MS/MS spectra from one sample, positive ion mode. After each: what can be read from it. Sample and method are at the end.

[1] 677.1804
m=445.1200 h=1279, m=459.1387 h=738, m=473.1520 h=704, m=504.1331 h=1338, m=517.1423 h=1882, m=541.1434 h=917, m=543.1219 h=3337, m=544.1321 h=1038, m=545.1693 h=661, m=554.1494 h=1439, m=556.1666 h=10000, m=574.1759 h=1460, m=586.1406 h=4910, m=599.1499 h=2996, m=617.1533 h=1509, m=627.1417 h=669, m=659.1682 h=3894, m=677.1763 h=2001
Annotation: Best formula C27H29FN8O10S as [M+H]+; not identified further. RT = 403 s.
Peak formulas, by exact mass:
  677.1763 = C27H30FN8O10S+ (precursor)
  659.1682 = C27H28FN8O9S+ loss of H2O
  627.1417 = C26H24FN8O8S+ loss of CH6O2
  617.1533 = C25H27N7O10S+•
  586.1406 = C26H25FN5O8S+ loss of CH5N3O2
  556.1666 = C26H27FN5O6S+

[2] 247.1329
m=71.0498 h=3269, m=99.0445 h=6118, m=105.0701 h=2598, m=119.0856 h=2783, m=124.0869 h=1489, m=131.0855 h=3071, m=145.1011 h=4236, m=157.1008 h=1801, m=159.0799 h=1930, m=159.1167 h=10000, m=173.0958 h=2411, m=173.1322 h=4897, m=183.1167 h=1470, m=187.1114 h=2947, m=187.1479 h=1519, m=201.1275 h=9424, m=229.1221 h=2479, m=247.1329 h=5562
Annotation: Ion formula C15H19O3+; adduct and structure open. RT = 403 s.
Peak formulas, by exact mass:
  247.1329 = C15H19O3+ (precursor)
  229.1221 = C15H17O2+ loss of H2O
  201.1275 = C14H17O+ loss of CH2O2
  187.1114 = C13H15O+ loss of C2H4O2
  183.1167 = C14H15+ loss of CH2O2 + H2O
  173.1322 = C13H17+ loss of C2H2O3
  173.0958 = C12H13O+ loss of C3H6O2
  159.1167 = C12H15+ loss of C3H4O3
  159.0799 = C11H11O+ loss of C4H8O2
  157.1008 = C12H13+ loss of C3H6O3
  145.1011 = C11H13+
  131.0855 = C10H11+
  119.0856 = C9H11+
  105.0701 = C8H9+
  99.0445 = C5H7O2+
  71.0498 = C4H7O+

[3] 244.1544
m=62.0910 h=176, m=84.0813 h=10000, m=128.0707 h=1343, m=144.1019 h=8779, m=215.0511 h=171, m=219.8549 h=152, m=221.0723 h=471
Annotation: Ion formula C12H22NO4+; adduct and structure open. RT = 403 s.
Peak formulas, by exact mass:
  144.1019 = C7H14NO2+
  128.0707 = C6H10NO2+
  84.0813 = C5H10N+

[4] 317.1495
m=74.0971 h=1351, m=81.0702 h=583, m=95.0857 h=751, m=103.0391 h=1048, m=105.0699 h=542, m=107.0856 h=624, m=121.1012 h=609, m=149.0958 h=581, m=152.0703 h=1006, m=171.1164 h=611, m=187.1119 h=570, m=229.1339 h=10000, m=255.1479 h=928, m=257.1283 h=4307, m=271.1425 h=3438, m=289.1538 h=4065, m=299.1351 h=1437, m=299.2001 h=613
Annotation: Ion formula C17H21N2O4+; adduct and structure open. RT = 405 s.
Peak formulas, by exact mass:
  257.1283 = C15H17N2O2+ loss of C2H4O2
  229.1339 = C14H17N2O+ loss of C3H4O3
  187.1119 = C13H15O+
  171.1164 = C13H15+
  152.0703 = C8H10NO2+
  149.0958 = C10H13O+
  121.1012 = C9H13+
  107.0856 = C8H11+
  105.0699 = C8H9+
  103.0391 = C4H7O3+
  95.0857 = C7H11+
  81.0702 = C6H9+
  74.0971 = C4H12N+

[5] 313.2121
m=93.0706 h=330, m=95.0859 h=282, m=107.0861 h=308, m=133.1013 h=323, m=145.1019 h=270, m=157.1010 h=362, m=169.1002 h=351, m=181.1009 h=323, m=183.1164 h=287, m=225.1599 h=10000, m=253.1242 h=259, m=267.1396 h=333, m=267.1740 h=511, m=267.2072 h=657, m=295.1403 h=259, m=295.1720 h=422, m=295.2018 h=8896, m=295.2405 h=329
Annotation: Ion formula C16H29N2O4+; adduct and structure open. RT = 405 s.
Peak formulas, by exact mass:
  295.2018 = C16H27N2O3+ loss of H2O
  267.2072 = C15H27N2O2+ loss of CH2O2
  225.1599 = C12H21N2O2+ loss of C4H8O2

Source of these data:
Source given for the study: environmental samples
MS platform: Q Exactive HF
Preparation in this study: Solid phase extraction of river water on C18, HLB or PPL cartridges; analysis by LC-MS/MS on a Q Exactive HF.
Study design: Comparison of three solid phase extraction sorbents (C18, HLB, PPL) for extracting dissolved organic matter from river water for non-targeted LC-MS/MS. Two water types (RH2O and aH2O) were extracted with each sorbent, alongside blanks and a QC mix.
Material: river water dissolved organic matter
Extract: C18 solid phase extraction
Dataset: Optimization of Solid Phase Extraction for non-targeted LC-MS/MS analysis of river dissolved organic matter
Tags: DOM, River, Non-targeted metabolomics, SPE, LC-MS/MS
